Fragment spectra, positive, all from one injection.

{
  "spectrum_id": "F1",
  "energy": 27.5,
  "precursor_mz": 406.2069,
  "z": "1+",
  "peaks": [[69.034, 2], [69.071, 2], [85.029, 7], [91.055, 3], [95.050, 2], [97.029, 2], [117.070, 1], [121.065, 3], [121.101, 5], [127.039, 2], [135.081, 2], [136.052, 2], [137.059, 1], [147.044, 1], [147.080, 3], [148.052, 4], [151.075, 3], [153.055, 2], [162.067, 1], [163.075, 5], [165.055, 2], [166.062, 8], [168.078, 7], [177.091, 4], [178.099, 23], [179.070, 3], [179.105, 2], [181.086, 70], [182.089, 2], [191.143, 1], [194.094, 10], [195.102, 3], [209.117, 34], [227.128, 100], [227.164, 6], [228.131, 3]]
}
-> Likely formula C18H28O9 ([M+NH4]+, ion C18H32NO9+). Class: Fatty Acyls. Estimated probability 0.97.
Peak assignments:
85.029 C4H5O2+
121.101 C9H13+
163.075 C10H11O2+
178.099 C11H14O2+•
181.086 C10H13O3+
194.094 C11H14O3+•
209.117 C12H17O3+ (loss of C6H15NO6)
227.128 C12H19O4+ (loss of C6H13NO5)
227.164 C13H23O3+ (loss of C5H9NO6)
Candidates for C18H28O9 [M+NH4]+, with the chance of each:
COc1cc(CCCOC2OC(CO)C(O)C(O)C2O)cc(OC)c1OC 0.50
none of these 0.50

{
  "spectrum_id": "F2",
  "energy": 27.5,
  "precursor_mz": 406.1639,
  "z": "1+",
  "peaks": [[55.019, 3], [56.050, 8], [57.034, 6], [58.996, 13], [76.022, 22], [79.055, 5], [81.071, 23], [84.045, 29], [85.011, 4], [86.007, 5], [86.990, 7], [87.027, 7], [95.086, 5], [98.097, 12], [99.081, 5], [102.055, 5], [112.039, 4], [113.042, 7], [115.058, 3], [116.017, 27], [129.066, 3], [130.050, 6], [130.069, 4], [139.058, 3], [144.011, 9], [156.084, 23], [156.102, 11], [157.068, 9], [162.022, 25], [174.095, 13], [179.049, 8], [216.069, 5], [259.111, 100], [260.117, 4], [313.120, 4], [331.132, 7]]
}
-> Likely formula C16H27N3O7S ([M+H]+, ion C16H28N3O7S+). Class: Carboxylic acids and derivatives. Estimated probability 0.93.
Peak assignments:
56.050 C3H6N+
57.034 C3H5O+
58.996 C2H3S+
76.022 C2H6NS+
79.055 C6H7+
81.071 C6H9+
84.045 C4H6NO+
86.007 C3H4NS+
86.990 C3H3OS+
87.027 C4H7S+
95.086 C7H11+
98.097 C6H12N+
99.081 C6H11O+
102.055 C4H8NO2+
112.039 C5H6NO2+
113.042 C6H9S+
116.017 C4H6NOS+
130.050 C5H8NO3+
130.069 C6H12NS+
144.011 C5H6NO2S+
156.084 C8H14NS+
156.102 C8H14NO2+
157.068 C8H13OS+
162.022 C5H8NO3S+
174.095 C8H16NOS+
216.069 C9H14NO3S+ (loss of C7H14N2O4)
259.111 C11H19N2O3S+ (loss of C5H9NO4)
331.132 C14H23N2O5S+ (loss of C2H5NO2)
Candidates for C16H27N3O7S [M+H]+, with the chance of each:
CCCC(CC=O)SCC(NC(=O)CCC(N)C(=O)O)C(=O)NCC(=O)O 0.30
none of these 0.70

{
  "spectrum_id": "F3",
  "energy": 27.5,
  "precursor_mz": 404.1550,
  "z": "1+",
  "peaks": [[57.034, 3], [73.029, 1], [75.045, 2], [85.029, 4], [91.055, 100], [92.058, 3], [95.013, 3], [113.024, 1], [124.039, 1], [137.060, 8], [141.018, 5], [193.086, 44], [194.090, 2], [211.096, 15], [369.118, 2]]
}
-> Likely formula C17H22O10 ([M+NH4]+, ion C17H26NO10+). Class: Organooxygen compounds. Estimated probability 0.98.
Peak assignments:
91.055 C7H7+
137.060 C8H9O2+
141.018 C6H5O4+
193.086 C11H13O3+
211.096 C11H15O4+ (loss of C6H11NO6)
Candidates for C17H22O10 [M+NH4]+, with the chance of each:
O=C(Cc1ccccc1)OCC(CO)OC1OC(C(=O)O)C(O)C(O)C1O (in silico) 0.07
O=C(Cc1ccccc1)OCC(O)COC1OC(C(=O)O)C(O)C(O)C1O (in silico) 0.04
none of these 0.89

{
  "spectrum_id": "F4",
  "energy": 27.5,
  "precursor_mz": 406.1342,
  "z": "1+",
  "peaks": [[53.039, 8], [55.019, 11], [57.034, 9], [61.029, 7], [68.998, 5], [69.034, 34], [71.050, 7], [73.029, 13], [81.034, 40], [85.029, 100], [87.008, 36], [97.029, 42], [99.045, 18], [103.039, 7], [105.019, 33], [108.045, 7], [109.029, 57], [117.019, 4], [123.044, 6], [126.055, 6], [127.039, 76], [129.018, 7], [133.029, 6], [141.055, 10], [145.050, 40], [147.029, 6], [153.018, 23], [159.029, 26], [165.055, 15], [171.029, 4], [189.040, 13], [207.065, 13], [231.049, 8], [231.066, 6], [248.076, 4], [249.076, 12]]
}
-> Likely formula C16H20O11 ([M+NH4]+, ion C16H24NO11+). Estimated probability 0.97.
Peak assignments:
53.039 C4H5+
55.019 C3H3O+
57.034 C3H5O+
61.029 C2H5O2+
68.998 C3HO2+
69.034 C4H5O+
71.050 C4H7O+
73.029 C3H5O2+
81.034 C5H5O+
85.029 C4H5O2+
87.008 C3H3O3+
97.029 C5H5O2+
99.045 C5H7O2+
103.039 C4H7O3+
105.019 C3H5O4+
109.029 C6H5O2+
117.019 C4H5O4+
123.044 C7H7O2+
127.039 C6H7O3+
129.018 C5H5O4+
133.029 C8H5O2+
141.055 C7H9O3+
145.050 C6H9O4+
147.029 C5H7O5+
153.018 C7H5O4+
159.029 C6H7O5+
165.055 C9H9O3+
171.029 C7H7O5+
189.040 C7H9O6+
207.065 C11H11O4+ (loss of C5H13NO7)
231.066 C13H11O4+ (loss of C3H13NO7)
249.076 C13H13O5+ (loss of C3H11NO6)
Candidates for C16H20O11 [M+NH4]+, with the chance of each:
COc1cc(OC2OC(COC(=O)CC(=O)O)C(O)C(O)C2O)ccc1O (in silico) 0.13
none of these 0.87

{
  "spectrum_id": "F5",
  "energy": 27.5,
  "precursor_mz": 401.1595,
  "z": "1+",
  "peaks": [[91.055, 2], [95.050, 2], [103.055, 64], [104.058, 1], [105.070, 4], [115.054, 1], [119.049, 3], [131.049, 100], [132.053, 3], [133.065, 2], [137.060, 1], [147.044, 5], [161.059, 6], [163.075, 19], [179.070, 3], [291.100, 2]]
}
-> Ion formula C22H25O7+; adduct and structure open. Estimated probability 0.99.
Peak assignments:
103.055 C8H7+
105.070 C8H9+
131.049 C9H7O+
147.044 C9H7O2+
161.059 C10H9O2+
163.075 C10H11O2+

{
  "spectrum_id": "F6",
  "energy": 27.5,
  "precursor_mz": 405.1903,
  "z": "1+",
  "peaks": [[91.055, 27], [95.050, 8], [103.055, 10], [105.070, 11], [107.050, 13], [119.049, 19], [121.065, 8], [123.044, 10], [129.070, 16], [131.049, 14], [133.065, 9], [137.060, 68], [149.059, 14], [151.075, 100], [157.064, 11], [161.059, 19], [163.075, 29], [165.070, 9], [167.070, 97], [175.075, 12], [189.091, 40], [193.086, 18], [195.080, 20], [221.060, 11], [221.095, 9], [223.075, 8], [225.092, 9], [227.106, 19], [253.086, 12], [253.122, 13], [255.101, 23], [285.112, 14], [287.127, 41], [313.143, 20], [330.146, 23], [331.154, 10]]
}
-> Likely formula C22H28O7 ([M+H]+, ion C22H29O7+). Estimated probability 0.94.
Peak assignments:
91.055 C7H7+
95.050 C6H7O+
103.055 C8H7+
105.070 C8H9+
107.050 C7H7O+
119.049 C8H7O+
121.065 C8H9O+
123.044 C7H7O2+
129.070 C10H9+
131.049 C9H7O+
133.065 C9H9O+
137.060 C8H9O2+
149.059 C9H9O2+
151.075 C9H11O2+
157.064 C11H9O+
161.059 C10H9O2+
163.075 C10H11O2+
165.070 C13H9+
167.070 C9H11O3+
175.075 C11H11O2+
189.091 C12H13O2+
193.086 C11H13O3+
195.080 C14H11O+
221.060 C15H9O2+ (loss of C7H20O5)
225.092 C15H13O2+ (loss of C7H16O5)
227.106 C15H15O2+ (loss of C7H14O5)
253.122 C17H17O2+ (loss of C5H12O5)
255.101 C16H15O3+ (loss of C6H14O4)
285.112 C17H17O4+ (loss of C5H12O3)
287.127 C17H19O4+ (loss of C5H10O3)
313.143 C19H21O4+ (loss of C3H8O3)
330.146 C19H22O5+•
331.154 C19H23O5+ (loss of C3H6O2)

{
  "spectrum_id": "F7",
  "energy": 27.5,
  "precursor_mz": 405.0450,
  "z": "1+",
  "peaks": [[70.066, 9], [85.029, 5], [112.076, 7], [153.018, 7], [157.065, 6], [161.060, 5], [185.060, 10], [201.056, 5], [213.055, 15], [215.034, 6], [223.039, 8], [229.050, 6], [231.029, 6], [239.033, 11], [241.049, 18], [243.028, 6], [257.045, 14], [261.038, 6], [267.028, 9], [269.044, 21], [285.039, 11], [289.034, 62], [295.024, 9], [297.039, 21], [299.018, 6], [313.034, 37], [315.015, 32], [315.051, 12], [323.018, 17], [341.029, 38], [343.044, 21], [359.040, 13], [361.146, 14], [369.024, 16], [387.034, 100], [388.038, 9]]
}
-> Ion formula C18H13O11+; adduct and structure open. Estimated probability 0.99.
Peak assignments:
85.029 C4H5O2+
153.018 C7H5O4+
157.065 C11H9O+
161.060 C10H9O2+
185.060 C12H9O2+
201.056 C12H9O3+
213.055 C13H9O3+ (loss of C5H4O8)
215.034 C12H7O4+ (loss of C6H6O7)
229.050 C13H9O4+ (loss of C5H4O7)
231.029 C12H7O5+ (loss of C6H6O6)
241.049 C14H9O4+ (loss of C4H4O7)
243.028 C13H7O5+ (loss of C5H6O6)
257.045 C14H9O5+ (loss of C4H4O6)
269.044 C15H9O5+ (loss of C3H4O6)
285.039 C15H9O6+ (loss of C3H4O5)
289.034 C14H9O7+ (loss of C4H4O4)
297.039 C16H9O6+ (loss of C2H4O5)
313.034 C16H9O7+ (loss of C2H4O4)
315.051 C16H11O7+ (loss of C2H2O4)
341.029 C17H9O8+ (loss of CH2O2 + H2O)
343.044 C17H11O8+ (loss of CH2O3)
359.040 C17H11O9+ (loss of CH2O2)
387.034 C18H11O10+ (loss of H2O)

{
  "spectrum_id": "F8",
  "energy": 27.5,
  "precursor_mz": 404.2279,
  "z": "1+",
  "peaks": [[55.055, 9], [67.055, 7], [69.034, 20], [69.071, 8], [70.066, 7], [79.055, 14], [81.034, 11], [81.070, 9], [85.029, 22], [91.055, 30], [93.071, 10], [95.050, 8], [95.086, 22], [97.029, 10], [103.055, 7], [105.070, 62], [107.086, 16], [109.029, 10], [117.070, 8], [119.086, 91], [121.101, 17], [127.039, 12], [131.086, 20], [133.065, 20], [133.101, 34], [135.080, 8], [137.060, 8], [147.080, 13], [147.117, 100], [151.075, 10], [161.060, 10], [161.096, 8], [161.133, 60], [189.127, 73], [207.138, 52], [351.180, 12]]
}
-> Ion formula C19H34NO8+; adduct and structure open. Estimated probability 1.00.
Peak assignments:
55.055 C4H7+
67.055 C5H7+
69.034 C4H5O+
69.071 C5H9+
79.055 C6H7+
81.034 C5H5O+
81.070 C6H9+
85.029 C4H5O2+
91.055 C7H7+
93.071 C7H9+
95.050 C6H7O+
95.086 C7H11+
97.029 C5H5O2+
103.055 C8H7+
105.070 C8H9+
107.086 C8H11+
109.029 C6H5O2+
117.070 C9H9+
119.086 C9H11+
121.101 C9H13+
127.039 C6H7O3+
131.086 C10H11+
133.065 C9H9O+
133.101 C10H13+
135.080 C9H11O+
137.060 C8H9O2+
147.080 C10H11O+
147.117 C11H15+
151.075 C9H11O2+
161.060 C10H9O2+
161.096 C11H13O+
161.133 C12H17+
189.127 C13H17O+
207.138 C13H19O2+ (loss of C6H15NO6)
351.180 C19H27O6+ (loss of 2 H2O + NH3)

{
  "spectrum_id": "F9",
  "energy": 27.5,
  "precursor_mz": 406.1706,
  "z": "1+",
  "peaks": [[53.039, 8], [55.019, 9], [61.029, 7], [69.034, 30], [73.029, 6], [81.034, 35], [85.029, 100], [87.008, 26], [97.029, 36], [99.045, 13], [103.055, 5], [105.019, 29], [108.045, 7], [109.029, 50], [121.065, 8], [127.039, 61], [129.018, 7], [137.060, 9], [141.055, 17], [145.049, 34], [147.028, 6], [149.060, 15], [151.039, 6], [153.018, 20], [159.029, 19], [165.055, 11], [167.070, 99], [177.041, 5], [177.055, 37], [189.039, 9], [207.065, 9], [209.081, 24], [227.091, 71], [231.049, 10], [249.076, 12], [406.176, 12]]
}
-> Likely formula C17H24O10 ([M+NH4]+, ion C17H28NO10+). Estimated probability 0.99.
Peak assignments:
53.039 C4H5+
55.019 C3H3O+
61.029 C2H5O2+
69.034 C4H5O+
73.029 C3H5O2+
81.034 C5H5O+
85.029 C4H5O2+
87.008 C3H3O3+
97.029 C5H5O2+
99.045 C5H7O2+
103.055 C8H7+
105.019 C3H5O4+
109.029 C6H5O2+
121.065 C8H9O+
127.039 C6H7O3+
129.018 C5H5O4+
137.060 C8H9O2+
141.055 C7H9O3+
145.049 C6H9O4+
149.060 C9H9O2+
151.039 C8H7O3+
153.018 C7H5O4+
159.029 C6H7O5+
165.055 C9H9O3+
167.070 C9H11O3+
177.055 C10H9O3+
189.039 C7H9O6+
207.065 C11H11O4+ (loss of C6H17NO6)
209.081 C11H13O4+ (loss of C6H15NO6)
227.091 C11H15O5+ (loss of C6H13NO5)
231.049 C9H11O7+ (loss of C8H17NO3)
406.176 precursor

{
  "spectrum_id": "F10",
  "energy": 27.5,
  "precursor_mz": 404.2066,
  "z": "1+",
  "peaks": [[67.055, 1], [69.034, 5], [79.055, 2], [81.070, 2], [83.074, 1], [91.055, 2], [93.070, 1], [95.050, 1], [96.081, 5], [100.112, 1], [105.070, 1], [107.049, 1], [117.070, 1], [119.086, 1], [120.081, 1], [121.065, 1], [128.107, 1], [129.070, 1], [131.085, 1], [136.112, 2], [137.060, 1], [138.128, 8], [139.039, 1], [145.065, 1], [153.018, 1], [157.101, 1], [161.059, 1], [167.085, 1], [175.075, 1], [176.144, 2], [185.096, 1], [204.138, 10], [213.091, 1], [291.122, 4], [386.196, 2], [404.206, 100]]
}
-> Likely formula C22H29NO6 ([M+H]+, ion C22H30NO6+). Estimated probability 0.92.
Peak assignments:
67.055 C5H7+
69.034 C4H5O+
79.055 C6H7+
81.070 C6H9+
91.055 C7H7+
93.070 C7H9+
95.050 C6H7O+
96.081 C6H10N+
100.112 C6H14N+
105.070 C8H9+
107.049 C7H7O+
117.070 C9H9+
119.086 C9H11+
120.081 C8H10N+
121.065 C8H9O+
128.107 C7H14NO+
129.070 C10H9+
131.085 C10H11+
136.112 C9H14N+
137.060 C8H9O2+
138.128 C9H16N+
139.039 C7H7O3+
145.065 C10H9O+
153.018 C7H5O4+
157.101 C12H13+
161.059 C10H9O2+
167.085 C13H11+
175.075 C11H11O2+
176.144 C12H18N+
185.096 C13H13O+
204.138 C13H18NO+
213.091 C14H13O2+ (loss of C8H17NO4)
291.122 C16H19O5+ (loss of C6H11NO)
386.196 C22H28NO5+ (loss of H2O)
404.206 precursor

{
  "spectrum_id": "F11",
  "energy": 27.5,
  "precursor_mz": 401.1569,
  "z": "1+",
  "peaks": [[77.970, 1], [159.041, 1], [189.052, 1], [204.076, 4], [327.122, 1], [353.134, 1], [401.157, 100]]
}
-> Likely formula C20H26O7 ([M+Na]+, ion C20H26NaO7+). Estimated probability 0.92.
Peak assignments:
159.041 C8H8NaO2+
189.052 C9H10NaO3+
204.076 C10H13NaO3+•
327.122 C17H20NaO5+ (loss of C3H6O2)
401.157 precursor
Candidates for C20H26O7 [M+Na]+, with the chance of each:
4,7,9,9'-Tetrahydroxy-3,3'-dimethoxy-8-O-4'-neolignan, COc1cc(C(O)C(CO)Oc2ccc(CCCO)cc2OC)ccc1O 0.48
none of these 0.52

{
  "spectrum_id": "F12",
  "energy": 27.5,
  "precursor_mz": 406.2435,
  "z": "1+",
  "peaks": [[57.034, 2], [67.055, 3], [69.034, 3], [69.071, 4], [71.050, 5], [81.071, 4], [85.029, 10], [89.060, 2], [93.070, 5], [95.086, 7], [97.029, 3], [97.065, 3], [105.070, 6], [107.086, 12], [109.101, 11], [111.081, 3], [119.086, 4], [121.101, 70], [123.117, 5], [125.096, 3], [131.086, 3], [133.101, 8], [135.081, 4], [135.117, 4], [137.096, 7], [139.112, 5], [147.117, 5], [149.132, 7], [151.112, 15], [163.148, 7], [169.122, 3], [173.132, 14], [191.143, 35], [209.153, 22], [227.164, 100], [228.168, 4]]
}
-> Likely formula C19H32O8 ([M+NH4]+, ion C19H36NO8+). Estimated probability 0.97.
Peak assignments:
69.071 C5H9+
71.050 C4H7O+
81.071 C6H9+
85.029 C4H5O2+
93.070 C7H9+
95.086 C7H11+
105.070 C8H9+
107.086 C8H11+
109.101 C8H13+
119.086 C9H11+
121.101 C9H13+
123.117 C9H15+
133.101 C10H13+
137.096 C9H13O+
139.112 C9H15O+
147.117 C11H15+
149.132 C11H17+
151.112 C10H15O+
163.148 C12H19+
173.132 C13H17+
191.143 C13H19O+
209.153 C13H21O2+ (loss of C6H15NO6)
227.164 C13H23O3+ (loss of C6H13NO5)

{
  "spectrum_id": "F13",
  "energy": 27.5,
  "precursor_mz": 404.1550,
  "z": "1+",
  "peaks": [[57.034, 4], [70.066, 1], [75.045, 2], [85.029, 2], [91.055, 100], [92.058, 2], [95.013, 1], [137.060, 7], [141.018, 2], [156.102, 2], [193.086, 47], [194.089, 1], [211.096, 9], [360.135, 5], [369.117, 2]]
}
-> Likely formula C17H22O10 ([M+NH4]+, ion C17H26NO10+). Class: Organooxygen compounds. Estimated probability 0.98.
Peak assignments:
57.034 C3H5O+
91.055 C7H7+
137.060 C8H9O2+
193.086 C11H13O3+
211.096 C11H15O4+ (loss of C6H11NO6)
Candidates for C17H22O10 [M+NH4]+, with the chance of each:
O=C(Cc1ccccc1)OCC(CO)OC1OC(C(=O)O)C(O)C(O)C1O (in silico) 0.07
O=C(Cc1ccccc1)OCC(O)COC1OC(C(=O)O)C(O)C(O)C1O (in silico) 0.04
none of these 0.89

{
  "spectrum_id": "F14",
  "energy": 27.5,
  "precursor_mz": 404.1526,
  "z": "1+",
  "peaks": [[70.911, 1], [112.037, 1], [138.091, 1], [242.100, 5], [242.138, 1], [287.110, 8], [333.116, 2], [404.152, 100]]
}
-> Likely formula C15H27NO10 ([M+Na]+, ion C15H27NNaO10+). Estimated probability 0.92.
Peak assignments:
112.037 C3H7NNaO2+
138.091 C8H12NO+
242.100 C9H17NNaO5+ (loss of C6H10O5)
242.138 C10H21NNaO4+ (loss of C5H6O6)
287.110 C11H20NaO7+ (loss of C4H7NO3)
333.116 C12H22NaO9+ (loss of C3H5NO)
404.152 precursor
Candidates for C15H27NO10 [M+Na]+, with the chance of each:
CC(C)(COC1OC(CO)C(O)C(O)C1O)C(O)C(=O)NCCC(=O)O 0.19
none of these 0.81

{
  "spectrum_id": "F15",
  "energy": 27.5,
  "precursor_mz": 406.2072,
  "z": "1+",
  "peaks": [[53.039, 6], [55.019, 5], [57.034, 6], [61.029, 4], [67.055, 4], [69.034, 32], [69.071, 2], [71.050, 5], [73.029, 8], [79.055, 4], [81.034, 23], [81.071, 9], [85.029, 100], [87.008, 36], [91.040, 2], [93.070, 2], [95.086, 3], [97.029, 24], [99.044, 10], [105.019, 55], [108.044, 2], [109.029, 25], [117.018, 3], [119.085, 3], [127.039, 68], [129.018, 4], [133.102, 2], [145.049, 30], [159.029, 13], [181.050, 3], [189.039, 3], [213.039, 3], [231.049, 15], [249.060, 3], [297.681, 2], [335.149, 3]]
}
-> Likely formula C18H28O9 ([M+NH4]+, ion C18H32NO9+). Estimated probability 1.00.
Peak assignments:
53.039 C4H5+
55.019 C3H3O+
57.034 C3H5O+
61.029 C2H5O2+
67.055 C5H7+
69.034 C4H5O+
71.050 C4H7O+
73.029 C3H5O2+
79.055 C6H7+
81.034 C5H5O+
81.071 C6H9+
85.029 C4H5O2+
87.008 C3H3O3+
97.029 C5H5O2+
99.044 C5H7O2+
105.019 C3H5O4+
109.029 C6H5O2+
127.039 C6H7O3+
129.018 C5H5O4+
145.049 C6H9O4+
159.029 C6H7O5+
231.049 C9H11O7+ (loss of C9H21NO2)

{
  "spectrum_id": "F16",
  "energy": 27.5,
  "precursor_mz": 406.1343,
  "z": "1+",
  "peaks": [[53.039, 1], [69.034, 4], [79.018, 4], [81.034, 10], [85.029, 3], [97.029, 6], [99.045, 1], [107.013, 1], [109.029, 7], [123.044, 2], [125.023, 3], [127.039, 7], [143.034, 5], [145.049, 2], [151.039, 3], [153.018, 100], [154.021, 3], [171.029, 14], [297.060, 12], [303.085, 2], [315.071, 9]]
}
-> Likely formula C16H20O11 ([M+NH4]+, ion C16H24NO11+). Class: Benzene and substituted derivatives. Estimated probability 0.99.
Peak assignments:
81.034 C5H5O+
97.029 C5H5O2+
109.029 C6H5O2+
127.039 C6H7O3+
143.034 C6H7O4+
153.018 C7H5O4+
171.029 C7H7O5+
297.060 C13H13O8+ (loss of C3H11NO3)
315.071 C13H15O9+ (loss of C3H9NO2)

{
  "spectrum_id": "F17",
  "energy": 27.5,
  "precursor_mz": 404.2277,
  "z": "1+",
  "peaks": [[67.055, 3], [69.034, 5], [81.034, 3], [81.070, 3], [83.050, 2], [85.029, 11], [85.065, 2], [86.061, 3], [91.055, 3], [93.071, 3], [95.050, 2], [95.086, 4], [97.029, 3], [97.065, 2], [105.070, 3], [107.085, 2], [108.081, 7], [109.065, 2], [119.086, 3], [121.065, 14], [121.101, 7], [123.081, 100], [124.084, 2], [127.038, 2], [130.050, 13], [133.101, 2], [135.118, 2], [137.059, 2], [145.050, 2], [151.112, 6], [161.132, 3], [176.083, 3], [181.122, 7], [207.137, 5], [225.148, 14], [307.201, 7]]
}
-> Likely formula C19H30O8 ([M+NH4]+, ion C19H34NO8+). Estimated probability 0.92.
Peak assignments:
69.034 C4H5O+
85.029 C4H5O2+
95.086 C7H11+
121.065 C8H9O+
121.101 C9H13+
123.081 C8H11O+
151.112 C10H15O+
181.122 C11H17O2+
207.137 C13H19O2+ (loss of C6H15NO6)
225.148 C13H21O3+ (loss of C6H13NO5)
Candidates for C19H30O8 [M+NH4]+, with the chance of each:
CC1=CC(=O)CC(C)(C)C1C1OC1C(C)OC1OC(CO)C(O)C(O)C1O (in silico) 0.07
CC(=O)CCC1=C(C)C(=O)C(OC2OC(CO)C(O)C(O)C2O)CC1(C)C 0.06
none of these 0.87

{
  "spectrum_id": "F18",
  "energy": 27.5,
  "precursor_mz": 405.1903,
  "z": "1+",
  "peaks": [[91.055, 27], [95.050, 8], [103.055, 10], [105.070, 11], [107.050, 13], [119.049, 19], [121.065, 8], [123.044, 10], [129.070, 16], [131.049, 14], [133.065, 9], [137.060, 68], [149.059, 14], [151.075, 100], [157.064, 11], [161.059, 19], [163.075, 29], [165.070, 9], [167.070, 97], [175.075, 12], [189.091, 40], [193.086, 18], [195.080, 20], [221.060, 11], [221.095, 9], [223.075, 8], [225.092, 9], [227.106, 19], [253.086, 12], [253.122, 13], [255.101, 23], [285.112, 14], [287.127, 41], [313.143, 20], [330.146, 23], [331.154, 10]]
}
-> Likely formula C22H28O7 ([M+H]+, ion C22H29O7+). Estimated probability 0.94.
Peak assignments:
91.055 C7H7+
95.050 C6H7O+
103.055 C8H7+
105.070 C8H9+
107.050 C7H7O+
119.049 C8H7O+
121.065 C8H9O+
123.044 C7H7O2+
129.070 C10H9+
131.049 C9H7O+
133.065 C9H9O+
137.060 C8H9O2+
149.059 C9H9O2+
151.075 C9H11O2+
157.064 C11H9O+
161.059 C10H9O2+
163.075 C10H11O2+
165.070 C13H9+
167.070 C9H11O3+
175.075 C11H11O2+
189.091 C12H13O2+
193.086 C11H13O3+
195.080 C14H11O+
221.060 C15H9O2+ (loss of C7H20O5)
225.092 C15H13O2+ (loss of C7H16O5)
227.106 C15H15O2+ (loss of C7H14O5)
253.122 C17H17O2+ (loss of C5H12O5)
255.101 C16H15O3+ (loss of C6H14O4)
285.112 C17H17O4+ (loss of C5H12O3)
287.127 C17H19O4+ (loss of C5H10O3)
313.143 C19H21O4+ (loss of C3H8O3)
330.146 C19H22O5+•
331.154 C19H23O5+ (loss of C3H6O2)

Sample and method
Study organism: Stachyurus yunnanensis
Instrument: Q Exactive
Study: Reference metabolome of Stachyurus yunnanensis, several tissues, redundant spectra removed
